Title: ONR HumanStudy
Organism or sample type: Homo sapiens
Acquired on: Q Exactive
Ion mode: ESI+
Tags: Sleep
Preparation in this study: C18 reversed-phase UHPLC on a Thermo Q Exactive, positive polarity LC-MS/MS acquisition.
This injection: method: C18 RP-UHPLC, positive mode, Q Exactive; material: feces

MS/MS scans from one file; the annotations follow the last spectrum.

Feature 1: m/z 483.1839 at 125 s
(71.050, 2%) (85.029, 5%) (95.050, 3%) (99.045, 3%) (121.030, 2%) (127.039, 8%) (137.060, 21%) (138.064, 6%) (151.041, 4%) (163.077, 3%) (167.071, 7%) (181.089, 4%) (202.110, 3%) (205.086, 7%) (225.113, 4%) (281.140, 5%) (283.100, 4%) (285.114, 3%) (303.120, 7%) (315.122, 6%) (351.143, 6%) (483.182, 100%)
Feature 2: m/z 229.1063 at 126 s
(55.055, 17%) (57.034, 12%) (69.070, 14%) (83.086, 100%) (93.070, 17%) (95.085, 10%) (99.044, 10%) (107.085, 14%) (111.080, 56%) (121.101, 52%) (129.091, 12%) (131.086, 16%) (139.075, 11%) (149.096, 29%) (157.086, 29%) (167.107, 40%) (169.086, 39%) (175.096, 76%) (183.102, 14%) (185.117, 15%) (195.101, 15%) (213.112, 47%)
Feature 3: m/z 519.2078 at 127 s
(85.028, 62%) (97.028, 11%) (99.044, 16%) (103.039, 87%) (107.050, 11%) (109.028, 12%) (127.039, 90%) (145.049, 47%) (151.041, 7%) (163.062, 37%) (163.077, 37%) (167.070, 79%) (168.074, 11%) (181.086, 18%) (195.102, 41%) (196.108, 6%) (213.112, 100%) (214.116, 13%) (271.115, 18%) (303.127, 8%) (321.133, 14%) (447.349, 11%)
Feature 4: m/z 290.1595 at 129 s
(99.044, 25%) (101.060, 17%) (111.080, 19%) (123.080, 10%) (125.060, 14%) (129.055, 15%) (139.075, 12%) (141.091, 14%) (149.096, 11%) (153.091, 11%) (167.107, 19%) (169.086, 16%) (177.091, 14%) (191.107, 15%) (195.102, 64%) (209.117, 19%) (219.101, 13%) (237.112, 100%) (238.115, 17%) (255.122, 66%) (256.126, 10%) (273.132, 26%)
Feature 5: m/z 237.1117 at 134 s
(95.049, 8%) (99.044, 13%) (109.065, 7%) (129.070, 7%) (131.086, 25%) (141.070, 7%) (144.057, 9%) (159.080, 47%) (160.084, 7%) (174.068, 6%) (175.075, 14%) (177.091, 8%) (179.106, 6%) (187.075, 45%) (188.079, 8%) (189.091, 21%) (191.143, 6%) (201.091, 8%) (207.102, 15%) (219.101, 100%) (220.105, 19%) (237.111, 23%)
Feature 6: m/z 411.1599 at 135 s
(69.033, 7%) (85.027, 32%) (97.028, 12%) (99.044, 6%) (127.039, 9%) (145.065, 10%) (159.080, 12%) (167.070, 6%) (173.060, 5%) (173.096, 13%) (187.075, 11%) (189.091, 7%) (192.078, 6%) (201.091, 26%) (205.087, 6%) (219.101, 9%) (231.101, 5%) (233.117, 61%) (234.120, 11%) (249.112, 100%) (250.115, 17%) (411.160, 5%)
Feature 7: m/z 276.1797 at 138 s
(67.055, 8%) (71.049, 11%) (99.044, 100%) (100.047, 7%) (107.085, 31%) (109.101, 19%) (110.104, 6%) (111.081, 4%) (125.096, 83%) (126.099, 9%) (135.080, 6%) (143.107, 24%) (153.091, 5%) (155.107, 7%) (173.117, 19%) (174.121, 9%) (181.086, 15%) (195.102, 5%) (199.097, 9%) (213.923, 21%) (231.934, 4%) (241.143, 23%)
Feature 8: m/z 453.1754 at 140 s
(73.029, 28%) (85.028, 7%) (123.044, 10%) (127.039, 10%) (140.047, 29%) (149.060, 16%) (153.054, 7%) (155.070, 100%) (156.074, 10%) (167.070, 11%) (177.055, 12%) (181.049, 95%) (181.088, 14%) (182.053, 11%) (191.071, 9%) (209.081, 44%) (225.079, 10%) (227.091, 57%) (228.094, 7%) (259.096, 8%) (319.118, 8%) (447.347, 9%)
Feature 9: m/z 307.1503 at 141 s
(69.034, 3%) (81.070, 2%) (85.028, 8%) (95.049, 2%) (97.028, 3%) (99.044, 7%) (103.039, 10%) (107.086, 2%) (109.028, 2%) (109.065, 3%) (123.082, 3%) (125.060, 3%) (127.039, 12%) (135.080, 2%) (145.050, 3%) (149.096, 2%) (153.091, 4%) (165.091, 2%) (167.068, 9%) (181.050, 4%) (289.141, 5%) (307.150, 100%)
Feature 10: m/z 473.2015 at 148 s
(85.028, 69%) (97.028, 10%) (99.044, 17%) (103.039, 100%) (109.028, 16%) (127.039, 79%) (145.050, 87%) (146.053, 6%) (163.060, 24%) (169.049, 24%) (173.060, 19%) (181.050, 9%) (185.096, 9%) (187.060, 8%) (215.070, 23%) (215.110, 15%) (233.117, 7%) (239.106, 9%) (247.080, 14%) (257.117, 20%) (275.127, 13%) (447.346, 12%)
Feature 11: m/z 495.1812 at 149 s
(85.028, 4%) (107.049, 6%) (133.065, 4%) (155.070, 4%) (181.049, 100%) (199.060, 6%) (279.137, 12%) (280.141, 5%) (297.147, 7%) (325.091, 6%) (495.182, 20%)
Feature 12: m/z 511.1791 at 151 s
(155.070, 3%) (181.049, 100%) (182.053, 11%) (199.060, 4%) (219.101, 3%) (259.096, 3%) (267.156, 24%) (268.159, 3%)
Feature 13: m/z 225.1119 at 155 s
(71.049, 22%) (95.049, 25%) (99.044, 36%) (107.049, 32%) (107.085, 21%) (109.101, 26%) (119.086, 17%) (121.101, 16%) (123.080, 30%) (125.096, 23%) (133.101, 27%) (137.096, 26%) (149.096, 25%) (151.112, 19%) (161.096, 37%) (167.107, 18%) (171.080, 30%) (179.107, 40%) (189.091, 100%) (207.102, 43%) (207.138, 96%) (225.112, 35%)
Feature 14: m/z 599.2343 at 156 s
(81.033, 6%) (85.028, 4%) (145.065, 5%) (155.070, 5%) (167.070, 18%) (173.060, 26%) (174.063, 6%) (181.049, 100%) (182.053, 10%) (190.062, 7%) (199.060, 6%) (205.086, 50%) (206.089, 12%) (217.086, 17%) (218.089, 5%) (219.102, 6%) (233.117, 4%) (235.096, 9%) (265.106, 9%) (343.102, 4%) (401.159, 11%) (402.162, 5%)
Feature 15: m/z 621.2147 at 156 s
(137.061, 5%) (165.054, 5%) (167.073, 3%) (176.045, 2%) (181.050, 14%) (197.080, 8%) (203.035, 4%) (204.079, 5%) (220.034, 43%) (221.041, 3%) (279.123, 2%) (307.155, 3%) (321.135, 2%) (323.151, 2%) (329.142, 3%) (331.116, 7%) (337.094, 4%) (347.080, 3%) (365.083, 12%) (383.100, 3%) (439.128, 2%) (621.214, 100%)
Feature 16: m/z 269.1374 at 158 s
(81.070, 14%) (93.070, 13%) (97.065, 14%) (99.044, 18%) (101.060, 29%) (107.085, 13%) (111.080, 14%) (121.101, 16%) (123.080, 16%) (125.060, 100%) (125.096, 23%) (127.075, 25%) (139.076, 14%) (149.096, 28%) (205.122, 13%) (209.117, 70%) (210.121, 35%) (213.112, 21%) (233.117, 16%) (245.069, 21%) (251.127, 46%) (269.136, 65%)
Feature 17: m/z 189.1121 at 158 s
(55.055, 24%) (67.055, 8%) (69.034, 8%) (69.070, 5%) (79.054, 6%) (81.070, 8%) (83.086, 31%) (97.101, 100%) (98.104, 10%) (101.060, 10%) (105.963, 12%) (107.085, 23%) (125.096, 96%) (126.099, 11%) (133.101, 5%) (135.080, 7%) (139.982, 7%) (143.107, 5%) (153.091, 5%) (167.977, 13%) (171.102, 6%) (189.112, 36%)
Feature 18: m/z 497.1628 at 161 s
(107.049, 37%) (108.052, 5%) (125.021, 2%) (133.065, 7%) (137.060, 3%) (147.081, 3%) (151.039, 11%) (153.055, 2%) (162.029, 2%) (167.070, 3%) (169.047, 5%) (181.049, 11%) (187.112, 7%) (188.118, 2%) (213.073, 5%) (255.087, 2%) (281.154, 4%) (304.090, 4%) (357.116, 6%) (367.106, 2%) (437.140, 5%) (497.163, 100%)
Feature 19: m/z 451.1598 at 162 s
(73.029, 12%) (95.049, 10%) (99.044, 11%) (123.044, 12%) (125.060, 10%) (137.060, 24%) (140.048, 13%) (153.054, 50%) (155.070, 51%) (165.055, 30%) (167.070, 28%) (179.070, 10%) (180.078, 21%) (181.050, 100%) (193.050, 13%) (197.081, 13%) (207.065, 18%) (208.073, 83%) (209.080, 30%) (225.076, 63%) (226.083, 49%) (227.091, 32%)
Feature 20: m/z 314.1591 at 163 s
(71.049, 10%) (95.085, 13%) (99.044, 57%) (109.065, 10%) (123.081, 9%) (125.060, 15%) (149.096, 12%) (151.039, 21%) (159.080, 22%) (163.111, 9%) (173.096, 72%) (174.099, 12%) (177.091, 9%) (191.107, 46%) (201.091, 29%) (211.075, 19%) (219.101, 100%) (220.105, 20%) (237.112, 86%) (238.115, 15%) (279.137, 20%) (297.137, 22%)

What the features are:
1 (483.1839): Ion formula C23H31O11+; adduct and structure open. This ion alone may not settle the call.
Peak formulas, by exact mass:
- 71.050 C4H7O+
- 85.029 C4H5O2+
- 95.050 C6H7O+
- 99.045 C5H7O2+
- 127.039 C6H7O3+
- 137.060 C8H9O2+
- 167.071 C9H11O3+
- 205.086 C12H13O3+
- 225.113 C12H17O4+
- 281.140 C15H21O5+
- 283.100 C10H19O9+
- 285.114 C17H17O4+
- 303.120 C17H19O5+
- 315.122 C18H19O5+
- 351.143 C18H23O7+
- 483.182 precursor
2 (229.1063): Ion formula C11H17O5+; adduct and structure open.
Peak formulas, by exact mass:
- 55.055 C4H7+
- 57.034 C3H5O+
- 69.070 C5H9+
- 83.086 C6H11+
- 93.070 C7H9+
- 95.085 C7H11+
- 99.044 C5H7O2+
- 107.085 C8H11+
- 111.080 C7H11O+
- 129.091 C7H13O2+
- 131.086 C10H11+
- 139.075 C8H11O2+
- 149.096 C10H13O+
- 157.086 C8H13O3+
- 167.107 C10H15O2+
- 169.086 C9H13O3+
- 175.096 C8H15O4+
- 183.102 C10H15O3+
- 185.117 C10H17O3+
3 (519.2078): Ion C23H35O13+, likely [M+H]+ of C23H34O13; structure open.
Peak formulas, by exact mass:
- 85.028 C4H5O2+
- 97.028 C5H5O2+
- 99.044 C5H7O2+
- 103.039 C4H7O3+
- 107.050 C7H7O+
- 109.028 C6H5O2+
- 127.039 C6H7O3+
- 145.049 C6H9O4+
- 167.070 C9H11O3+
- 181.086 C10H13O3+
- 195.102 C11H15O3+
- 213.112 C11H17O4+
- 271.115 C13H19O6+
- 303.127 C10H23O10+
- 321.133 C17H21O6+
4 (290.1595): Ion C13H24NO6+, likely [M+NH4]+ of C13H20O6; structure open.
Peak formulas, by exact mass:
- 99.044 C5H7O2+
- 101.060 C5H9O2+
- 111.080 C7H11O+
- 125.060 C7H9O2+
- 129.055 C6H9O3+
- 139.075 C8H11O2+
- 141.091 C8H13O2+
- 149.096 C10H13O+
- 167.107 C10H15O2+
- 169.086 C9H13O3+
- 177.091 C11H13O2+
- 191.107 C12H15O2+
- 195.102 C11H15O3+
- 209.117 C12H17O3+
- 219.101 C13H15O3+
- 237.112 C13H17O4+
- 255.122 C13H19O5+
- 273.132 C13H21O6+
5 (237.1117): Ion formula C13H17O4+; adduct and structure open.
Peak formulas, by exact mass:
- 95.049 C6H7O+
- 99.044 C5H7O2+
- 109.065 C7H9O+
- 129.070 C10H9+
- 131.086 C10H11+
- 141.070 C11H9+
- 159.080 C11H11O+
- 175.075 C11H11O2+
- 177.091 C11H13O2+
- 179.106 C11H15O2+
- 187.075 C12H11O2+
- 189.091 C12H13O2+
- 201.091 C13H13O2+
- 207.102 C12H15O3+
- 219.101 C13H15O3+
- 237.111 precursor
6 (411.1599): Ion formula C20H27O9+; adduct and structure open.
Peak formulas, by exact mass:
- 69.033 C4H5O+
- 85.027 C4H5O2+
- 97.028 C5H5O2+
- 99.044 C5H7O2+
- 127.039 C6H7O3+
- 145.065 C10H9O+
- 159.080 C11H11O+
- 167.070 C9H11O3+
- 173.060 C11H9O2+
- 173.096 C12H13O+
- 187.075 C12H11O2+
- 189.091 C12H13O2+
- 201.091 C13H13O2+
- 205.087 C12H13O3+
- 219.101 C13H15O3+
- 231.101 C14H15O3+
- 233.117 C14H17O3+
- 249.112 C14H17O4+
- 411.160 precursor
7 (276.1797): Ion C13H26NO5+, likely [M+NH4]+ of C13H22O5; structure open.
Peak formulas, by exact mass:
- 67.055 C5H7+
- 71.049 C4H7O+
- 99.044 C5H7O2+
- 107.085 C8H11+
- 109.101 C8H13+
- 111.081 C7H11O+
- 143.107 C8H15O2+
- 155.107 C9H15O2+
- 173.117 C9H17O3+
- 181.086 C10H13O3+
- 195.102 C11H15O3+
- 199.097 C10H15O4+
- 241.143 C13H21O4+
8 (453.1754): Ion formula C22H29O10+; adduct and structure open. Class: Organooxygen compounds.
Peak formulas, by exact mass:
- 73.029 C3H5O2+
- 85.028 C4H5O2+
- 123.044 C7H7O2+
- 127.039 C6H7O3+
- 149.060 C9H9O2+
- 153.054 C8H9O3+
- 155.070 C8H11O3+
- 167.070 C9H11O3+
- 177.055 C10H9O3+
- 181.049 C9H9O4+
- 191.071 C11H11O3+
- 209.081 C11H13O4+
- 227.091 C11H15O5+
- 259.096 C15H15O4+
- 319.118 C17H19O6+
9 (307.1503): Ion C15H24NaO5+, likely [M+Na]+ of C15H24O5; structure open.
Peak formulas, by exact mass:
- 69.034 C4H5O+
- 81.070 C6H9+
- 85.028 C4H5O2+
- 95.049 C6H7O+
- 97.028 C5H5O2+
- 99.044 C5H7O2+
- 103.039 C4H7O3+
- 107.086 C8H11+
- 109.028 C6H5O2+
- 109.065 C7H9O+
- 125.060 C7H9O2+
- 127.039 C6H7O3+
- 145.050 C6H9O4+
- 149.096 C10H13O+
- 165.091 C10H13O2+
- 167.068 C7H12NaO3+
- 181.050 C9H9O4+
- 289.141 C15H22NaO4+
- 307.150 precursor
10 (473.2015): Ion C22H33O11+, likely [M+H]+ of C22H32O11; structure open.
Chance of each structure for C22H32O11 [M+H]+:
- CC(CCc1ccc(O)cc1)OC1OC(COC(=O)CC(C)(O)CC(=O)O)C(O)C(O)C1O: 13%
- something else: 87%
Peak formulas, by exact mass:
- 85.028 C4H5O2+
- 97.028 C5H5O2+
- 99.044 C5H7O2+
- 103.039 C4H7O3+
- 109.028 C6H5O2+
- 127.039 C6H7O3+
- 145.050 C6H9O4+
- 163.060 C6H11O5+
- 169.049 C8H9O4+
- 173.060 C11H9O2+
- 181.050 C9H9O4+
- 185.096 C13H13O+
- 187.060 C8H11O5+
- 215.070 C13H11O3+
- 233.117 C14H17O3+
- 239.106 C16H15O2+
- 247.080 C10H15O7+
- 257.117 C16H17O3+
- 275.127 C16H19O4+
11 (495.1812): Ion C22H32NaO11+, likely [M+Na]+ of C22H32O11; structure open. This ion alone may not settle the call.
Peak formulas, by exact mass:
- 107.049 C7H7O+
- 133.065 C9H9O+
- 155.070 C8H11O3+
- 181.049 C9H9O4+
- 199.060 C9H11O5+
- 495.182 precursor
12 (511.1791): Ion formula C24H31O12+; adduct and structure open.
Peak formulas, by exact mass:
- 181.049 C9H9O4+
- 199.060 C9H11O5+
13 (225.1119): Ion formula C12H17O4+; adduct and structure open.
Peak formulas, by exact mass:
- 71.049 C4H7O+
- 95.049 C6H7O+
- 99.044 C5H7O2+
- 107.049 C7H7O+
- 107.085 C8H11+
- 109.101 C8H13+
- 119.086 C9H11+
- 133.101 C10H13+
- 137.096 C9H13O+
- 149.096 C10H13O+
- 151.112 C10H15O+
- 161.096 C11H13O+
- 167.107 C10H15O2+
- 171.080 C12H11O+
- 179.107 C11H15O2+
- 189.091 C12H13O2+
- 207.102 C12H15O3+
- 225.112 precursor
14 (599.2343): Ion C28H39O14+, likely [M+H]+ of C28H38O14; structure open. Class: Lignan glycosides.
Peak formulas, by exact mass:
- 81.033 C5H5O+
- 85.028 C4H5O2+
- 145.065 C10H9O+
- 155.070 C8H11O3+
- 167.070 C9H11O3+
- 173.060 C11H9O2+
- 181.049 C9H9O4+
- 199.060 C9H11O5+
- 205.086 C12H13O3+
- 217.086 C13H13O3+
- 219.102 C13H15O3+
- 233.117 C14H17O3+
- 235.096 C13H15O4+
- 265.106 C14H17O5+
- 401.159 C22H25O7+
15 (621.2147): Ion C28H38NaO14+, likely [M+Na]+ of C28H38O14; structure open.
Peak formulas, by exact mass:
- 165.054 C9H9O3+
- 181.050 C9H9O4+
- 197.080 C10H13O4+
- 203.035 C11H7O4+
- 221.041 C9H10NaO5+
- 279.123 C15H19O5+
- 307.155 C17H23O5+
- 329.142 C12H25O10+
- 337.094 C16H17O8+
- 347.080 C10H19O13+
- 383.100 C17H19O10+
- 621.214 precursor
16 (269.1374): Ion formula C14H21O5+; adduct and structure open.
Peak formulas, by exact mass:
- 81.070 C6H9+
- 93.070 C7H9+
- 97.065 C6H9O+
- 99.044 C5H7O2+
- 101.060 C5H9O2+
- 107.085 C8H11+
- 111.080 C7H11O+
- 125.060 C7H9O2+
- 127.075 C7H11O2+
- 139.076 C8H11O2+
- 149.096 C10H13O+
- 205.122 C13H17O2+
- 209.117 C12H17O3+
- 213.112 C11H17O4+
- 233.117 C14H17O3+
- 251.127 C14H19O4+
- 269.136 precursor
17 (189.1121): [M+H]+ of Azelaic acid (C9H16O4); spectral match. OC(=O)CCCCCCCC(=O)O.
Peak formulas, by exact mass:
- 55.055 C4H7+
- 67.055 C5H7+
- 69.034 C4H5O+
- 69.070 C5H9+
- 79.054 C6H7+
- 81.070 C6H9+
- 83.086 C6H11+
- 97.101 C7H13+
- 107.085 C8H11+
- 143.107 C8H15O2+
- 171.102 C9H15O3+
- 189.112 precursor
18 (497.1628): Ion C21H30NaO12+, likely [M+Na]+ of C21H30O12; structure open.
Peak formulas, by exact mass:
- 107.049 C7H7O+
- 125.021 C4H6NaO3+
- 133.065 C9H9O+
- 137.060 C8H9O2+
- 147.081 C10H11O+
- 151.039 C8H7O3+
- 153.055 C8H9O3+
- 167.070 C9H11O3+
- 169.047 C6H10NaO4+
- 181.049 C9H9O4+
- 187.112 C13H15O+
- 213.073 C8H14NaO5+
- 255.087 C12H15O6+
- 281.154 C19H21O2+
- 437.140 C19H26NaO10+
- 497.163 precursor
19 (451.1598): Ion formula C22H27O10+; adduct and structure open. Class: Organooxygen compounds.
Peak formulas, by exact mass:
- 73.029 C3H5O2+
- 95.049 C6H7O+
- 99.044 C5H7O2+
- 123.044 C7H7O2+
- 125.060 C7H9O2+
- 137.060 C8H9O2+
- 153.054 C8H9O3+
- 155.070 C8H11O3+
- 165.055 C9H9O3+
- 167.070 C9H11O3+
- 179.070 C10H11O3+
- 181.050 C9H9O4+
- 193.050 C10H9O4+
- 197.081 C10H13O4+
- 207.065 C11H11O4+
- 209.080 C11H13O4+
- 225.076 C11H13O5+
- 227.091 C11H15O5+
20 (314.1591): Ion C15H24NO6+, likely [M+NH4]+ of C15H20O6; structure open.
Peak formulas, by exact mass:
- 71.049 C4H7O+
- 95.085 C7H11+
- 99.044 C5H7O2+
- 109.065 C7H9O+
- 125.060 C7H9O2+
- 149.096 C10H13O+
- 151.039 C8H7O3+
- 159.080 C11H11O+
- 163.111 C11H15O+
- 173.096 C12H13O+
- 177.091 C11H13O2+
- 191.107 C12H15O2+
- 201.091 C13H13O2+
- 211.075 C14H11O2+
- 219.101 C13H15O3+
- 237.112 C13H17O4+
